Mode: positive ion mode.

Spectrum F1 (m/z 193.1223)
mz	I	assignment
81.0698	16.2	C6H9+ (loss of C6H8O2)
93.0698	18.2	C7H9+ (loss of C5H8O2)
95.0855	21.0	C7H11+ (loss of C5H6O2)
105.0698	22.0	C8H9+ (loss of C4H8O2)
107.0855	21.5	C8H11+ (loss of C4H6O2)
109.0648	17.2	C7H9O+ (loss of C5H8O)
109.1011	32.7	C8H13+ (loss of C4H4O2)
119.0855	32.0	C9H11+ (loss of C3H6O2)
123.0804	25.7
123.1168	23.2
133.1012	34.4	C10H13+ (loss of C2H4O2)
135.0805	36.4	C9H11O+ (loss of C3H6O)
141.9790	27.2
147.0804	19.8	C10H11O+ (loss of C2H6O)
147.1168	37.5	C11H15+ (loss of CH2O2)
151.0753	31.3	C9H11O2+ (loss of C3H6)
151.1118	60.1	C10H15O+ (loss of C2H2O)
169.9739	50.8
170.9731	25.1
175.0755	19.9
175.1117	50.5	C12H15O+ (loss of H2O)
193.1223	100.0	C12H17O2+ precursor
Best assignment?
Ion formula C12H17O2+; adduct and structure open. Retention 16.5 min.

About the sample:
Source given for the study: environmental samples
Study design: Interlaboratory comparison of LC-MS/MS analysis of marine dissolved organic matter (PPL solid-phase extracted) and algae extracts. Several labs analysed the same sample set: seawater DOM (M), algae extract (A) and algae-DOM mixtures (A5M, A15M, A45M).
Sample metadata: method: laboratory 19; extract: PPL solid-phase extraction; material: algae extract
Title: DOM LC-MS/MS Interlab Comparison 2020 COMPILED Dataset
